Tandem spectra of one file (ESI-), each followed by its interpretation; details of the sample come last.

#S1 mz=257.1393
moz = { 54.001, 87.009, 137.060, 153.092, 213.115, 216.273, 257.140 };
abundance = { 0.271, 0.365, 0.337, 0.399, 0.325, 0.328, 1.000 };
label = ["", "C3H3O3- loss of C10H18O2", "C8H9O2- loss of C5H12O3", "C9H13O2- loss of C4H8O3", "", "", "C13H21O5- (precursor)"]
Assignment: Composition C13H21O5-; not identified further. (p = 0.97). Retention 17.6 min. Energy setting: 30.

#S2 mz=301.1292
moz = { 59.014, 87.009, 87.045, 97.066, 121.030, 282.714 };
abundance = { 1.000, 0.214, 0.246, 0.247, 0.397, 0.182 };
label = ["C2H3O2-", "C3H3O3-", "C4H7O2-", "C6H9O-", "C7H5O2- loss of C7H16O5", ""]
Assignment: Composition C14H21O7-; not identified further. (p = 0.95). Retention 17.6 min. Energy setting: 30.

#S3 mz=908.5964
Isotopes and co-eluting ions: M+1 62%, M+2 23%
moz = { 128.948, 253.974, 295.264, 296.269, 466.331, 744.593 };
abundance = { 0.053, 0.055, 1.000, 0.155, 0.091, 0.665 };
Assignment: No annotation. Retention 17.6 min. Energy setting: 30.

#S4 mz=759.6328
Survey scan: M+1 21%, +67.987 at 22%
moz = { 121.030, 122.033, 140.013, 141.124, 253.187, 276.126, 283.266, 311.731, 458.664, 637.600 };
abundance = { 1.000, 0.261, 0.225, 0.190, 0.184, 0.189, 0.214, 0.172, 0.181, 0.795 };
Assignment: Not annotated. Retention 17.6 min. Energy setting: 30.

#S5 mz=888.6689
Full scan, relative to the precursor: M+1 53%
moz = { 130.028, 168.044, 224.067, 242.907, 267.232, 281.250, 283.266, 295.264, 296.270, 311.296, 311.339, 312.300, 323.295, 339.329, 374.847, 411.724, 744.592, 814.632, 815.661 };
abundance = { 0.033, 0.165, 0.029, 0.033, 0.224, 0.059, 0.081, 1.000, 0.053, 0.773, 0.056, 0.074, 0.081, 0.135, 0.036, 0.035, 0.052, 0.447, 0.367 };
label = ["", "C4H11NO4P-", "", "", "C17H31O2-", "", "", "C19H35O2-", "", "C20H39O2-", "", "", "C21H39O2-", "", "", "", "C42H83NO7P- loss of C7H12O3", "C46H89NO8P- loss of C3H6O2", ""]
Assignment: Lipid: PC 19:1_20:0 (C47H92NO8P, [M+CH3COO]-). Retention 17.6 min. Energy setting: 30.

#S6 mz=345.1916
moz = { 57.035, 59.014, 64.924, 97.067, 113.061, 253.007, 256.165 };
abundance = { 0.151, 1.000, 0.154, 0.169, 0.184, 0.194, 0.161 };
label = ["C3H5O-", "C2H3O2-", "", "C6H9O-", "C6H9O2-", "", ""]
Assignment: Composition C17H29O7-; not identified further. (p = 0.96). Retention 17.6 min. Energy setting: 30.

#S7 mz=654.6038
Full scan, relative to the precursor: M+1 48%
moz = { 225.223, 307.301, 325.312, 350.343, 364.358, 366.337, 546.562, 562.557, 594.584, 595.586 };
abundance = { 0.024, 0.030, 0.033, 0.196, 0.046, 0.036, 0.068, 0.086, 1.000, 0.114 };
label = ["", "", "", "C23H44NO-", "C24H46NO-", "", "C37H72NO- loss of C3H8O4", "C37H72NO2- loss of C3H8O3", "C38H76NO3- loss of C2H4O2", ""]
Assignment: C40H80NO5-; most likely C38H77NO3 as [M+CH3COO]-. No structure assigned. (p = 0.96). Retention 17.6 min. Energy setting: 30.

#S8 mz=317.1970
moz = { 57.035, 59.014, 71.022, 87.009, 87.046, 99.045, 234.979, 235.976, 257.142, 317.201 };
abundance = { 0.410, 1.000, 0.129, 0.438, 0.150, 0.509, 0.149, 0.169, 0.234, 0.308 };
label = ["C3H5O-", "C2H3O2-", "", "C3H3O3-", "C4H7O2-", "C5H7O2-", "", "", "", ""]
Assignment: Composition C16H29O6-; not identified further. (p = 0.98). Retention 17.6 min. Energy setting: 30.

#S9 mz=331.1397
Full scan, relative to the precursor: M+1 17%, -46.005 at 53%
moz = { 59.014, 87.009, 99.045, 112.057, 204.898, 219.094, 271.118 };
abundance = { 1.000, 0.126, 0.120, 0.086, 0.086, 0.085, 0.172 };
label = ["C2H3O2-", "C3H3O3-", "C5H7O2-", "", "", "", "C13H19O6- loss of C2H4O2"]
Assignment: Composition C15H23O8-; not identified further. (p = 0.99). Retention 17.6 min. Energy setting: 30.

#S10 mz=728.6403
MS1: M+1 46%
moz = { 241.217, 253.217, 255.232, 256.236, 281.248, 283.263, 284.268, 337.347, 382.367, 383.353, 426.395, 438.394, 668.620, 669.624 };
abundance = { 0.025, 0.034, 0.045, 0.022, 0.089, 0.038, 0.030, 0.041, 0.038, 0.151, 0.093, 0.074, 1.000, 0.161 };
label = ["", "", "C16H31O2-", "", "C18H33O2-", "", "", "C23H45O-", "", "C24H47O3-", "C26H52NO3-", "C27H52NO3-", "C41H82NO5- loss of C2H4O2", ""]
Assignment: C43H86NO7-; most likely C41H83NO5 as [M+CH3COO]-. No structure assigned. Likely class: Sphingolipids. (p = 0.99). Retention 17.6 min. Energy setting: 30.

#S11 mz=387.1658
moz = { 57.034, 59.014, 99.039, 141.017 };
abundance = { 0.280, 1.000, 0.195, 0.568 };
label = ["C3H5O-", "C2H3O2-", "", ""]
Assignment: Composition C18H27O9-; not identified further. (p = 0.91). Retention 17.7 min. Energy setting: 30.

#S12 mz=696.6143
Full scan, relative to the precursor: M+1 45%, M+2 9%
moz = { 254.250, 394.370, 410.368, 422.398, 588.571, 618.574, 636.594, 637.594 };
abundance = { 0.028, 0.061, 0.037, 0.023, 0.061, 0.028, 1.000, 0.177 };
label = ["", "C25H48NO2-", "", "", "C39H74NO2- loss of C3H8O4", "", "C40H78NO4- loss of C2H4O2", ""]
Assignment: Composition C42H82NO6-; not identified further. (p = 1.00). Retention 17.7 min. Energy setting: 30.

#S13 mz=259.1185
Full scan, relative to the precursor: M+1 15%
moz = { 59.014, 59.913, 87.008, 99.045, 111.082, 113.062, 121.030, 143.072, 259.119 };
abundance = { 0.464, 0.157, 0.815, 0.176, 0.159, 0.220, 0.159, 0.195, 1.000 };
label = ["C2H3O2-", "", "C3H3O3- loss of C9H16O3", "C5H7O2- loss of C7H12O4", "C7H11O- loss of C5H8O5", "C6H9O2- loss of C6H10O4", "C7H5O2- loss of C5H14O4", "C7H11O3- loss of C5H8O3", "C12H19O6- (precursor)"]
Assignment: Composition C12H19O6-; not identified further. (p = 1.00). Retention 17.7 min. Energy setting: 30.

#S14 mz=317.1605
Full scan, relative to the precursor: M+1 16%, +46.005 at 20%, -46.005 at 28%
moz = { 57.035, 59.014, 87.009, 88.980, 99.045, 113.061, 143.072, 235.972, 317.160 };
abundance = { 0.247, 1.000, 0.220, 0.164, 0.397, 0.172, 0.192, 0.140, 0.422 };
label = ["C3H5O-", "C2H3O2-", "C3H3O3-", "", "C5H7O2-", "C6H9O2-", "C7H11O3- loss of C8H14O4", "", "C15H25O7- (precursor)"]
Assignment: Composition C15H25O7-; not identified further. (p = 0.92). Retention 17.7 min. Energy setting: 30.

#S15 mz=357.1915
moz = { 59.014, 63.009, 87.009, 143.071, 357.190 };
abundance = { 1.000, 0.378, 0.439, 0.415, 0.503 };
label = ["C2H3O2-", "CH3O3-", "C3H3O3-", "C7H11O3-", "C18H29O7- (precursor)"]
Assignment: Composition C18H29O7-; not identified further. (p = 0.99). Retention 17.7 min. Energy setting: 30.

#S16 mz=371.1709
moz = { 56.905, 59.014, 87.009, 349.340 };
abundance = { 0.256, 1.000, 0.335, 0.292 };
label = ["", "C2H3O2-", "C3H3O3-", ""]
Assignment: Composition C18H27O8-; not identified further. (p = 0.91). Retention 17.7 min. Energy setting: 30.

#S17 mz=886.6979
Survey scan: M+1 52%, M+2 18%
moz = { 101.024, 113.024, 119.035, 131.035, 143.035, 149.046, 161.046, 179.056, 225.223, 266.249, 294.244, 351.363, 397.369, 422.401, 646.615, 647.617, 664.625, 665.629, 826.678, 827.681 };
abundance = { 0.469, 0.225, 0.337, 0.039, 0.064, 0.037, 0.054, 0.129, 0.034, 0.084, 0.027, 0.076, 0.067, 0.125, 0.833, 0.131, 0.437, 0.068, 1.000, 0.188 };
label = ["C4H5O3-", "C5H5O3-", "C4H7O4-", "", "C6H7O4-", "", "C6H9O5-", "C6H11O6-", "", "C17H32NO-", "", "C24H47O-", "C25H49O3-", "C27H52NO2-", "C42H80NO3-", "", "C42H82NO4-", "", "C48H92NO9- loss of C2H4O2", ""]
Assignment: C50H96NO11-; most likely C48H93NO9 as [M+CH3COO]-. No structure assigned. (p = 0.98). Retention 17.7 min. Energy setting: 30.

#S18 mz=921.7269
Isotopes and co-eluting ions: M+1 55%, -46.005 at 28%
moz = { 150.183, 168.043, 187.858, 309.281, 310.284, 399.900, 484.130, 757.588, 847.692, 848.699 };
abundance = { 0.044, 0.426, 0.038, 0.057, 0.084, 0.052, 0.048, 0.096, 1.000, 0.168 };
label = ["", "C4H11NO4P-", "", "C20H37O2-", "", "", "", "", "C47H96N2O8P- loss of C3H6O2", ""]
Assignment: Composition C50H102N2O10P-; not identified further. Likely class: Sphingolipids. (p = 0.97). Retention 17.7 min. Energy setting: 30.

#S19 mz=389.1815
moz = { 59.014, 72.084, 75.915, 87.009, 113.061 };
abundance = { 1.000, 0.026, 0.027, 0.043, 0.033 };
label = ["C2H3O2-", "", "", "C3H3O3-", ""]
Assignment: Composition C18H29O9-; not identified further. (p = 0.98). Retention 17.7 min. Energy setting: 30.

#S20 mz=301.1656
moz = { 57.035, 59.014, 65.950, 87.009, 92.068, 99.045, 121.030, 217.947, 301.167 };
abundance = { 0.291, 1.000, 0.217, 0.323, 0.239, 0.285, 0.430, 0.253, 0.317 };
label = ["C3H5O-", "C2H3O2-", "", "C3H3O3-", "", "C5H7O2-", "C7H5O2- loss of C8H20O4", "", "C15H25O6- (precursor)"]
Assignment: Composition C15H25O6-; not identified further. (p = 0.99). Retention 17.7 min. Energy setting: 30.

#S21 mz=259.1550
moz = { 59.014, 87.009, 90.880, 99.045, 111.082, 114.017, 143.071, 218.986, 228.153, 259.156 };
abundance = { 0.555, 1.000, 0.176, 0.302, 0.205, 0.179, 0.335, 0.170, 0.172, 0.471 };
label = ["C2H3O2-", "C3H3O3- loss of C10H20O2", "", "C5H7O2- loss of C8H16O3", "C7H11O- loss of C6H12O4", "", "C7H11O3- loss of C6H12O2", "", "", "C13H23O5- (precursor)"]
Assignment: Composition C13H23O5-; not identified further. (p = 1.00). Retention 17.7 min. Energy setting: 30.

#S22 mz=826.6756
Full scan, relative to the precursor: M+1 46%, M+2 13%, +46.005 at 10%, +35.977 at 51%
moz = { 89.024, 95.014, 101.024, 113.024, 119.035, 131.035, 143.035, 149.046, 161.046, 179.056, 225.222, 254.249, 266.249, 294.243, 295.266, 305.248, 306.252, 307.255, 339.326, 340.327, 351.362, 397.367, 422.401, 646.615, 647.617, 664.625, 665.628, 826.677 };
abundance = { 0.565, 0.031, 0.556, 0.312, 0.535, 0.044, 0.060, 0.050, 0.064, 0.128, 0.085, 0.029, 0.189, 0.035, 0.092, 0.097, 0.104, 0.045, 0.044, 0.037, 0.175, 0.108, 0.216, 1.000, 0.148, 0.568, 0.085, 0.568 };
label = ["C3H5O3-", "", "C4H5O3-", "C5H5O3-", "C4H7O4-", "C5H7O4-", "C6H7O4-", "C5H9O5-", "C6H9O5-", "C6H11O6-", "C15H29O-", "", "C17H32NO-", "", "", "C20H33O2-", "", "", "C22H43O2-", "", "", "", "C27H52NO2-", "C42H80NO3- loss of C6H12O6", "", "C42H82NO4- loss of C6H10O5", "", "C48H92NO9- (precursor)"]
Assignment: C48H92NO9-; most likely C48H93NO9 as [M-H]-. No structure assigned. (p = 0.98). Retention 17.7 min. Energy setting: 30.

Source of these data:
Organism or sample type: Caenorhabditis elegans
MS platform: Thermo Orbitrap ID-X Tribrid
Preparation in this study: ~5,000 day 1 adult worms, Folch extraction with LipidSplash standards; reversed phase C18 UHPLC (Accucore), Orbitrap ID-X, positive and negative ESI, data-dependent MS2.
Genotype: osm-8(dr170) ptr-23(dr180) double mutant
Method: negative mode lipidomics, C18
Material: whole worms (day 1 adults)
Medium: NGM plates with OP50, 51 mM NaCl
Time: day 1 adult
Title: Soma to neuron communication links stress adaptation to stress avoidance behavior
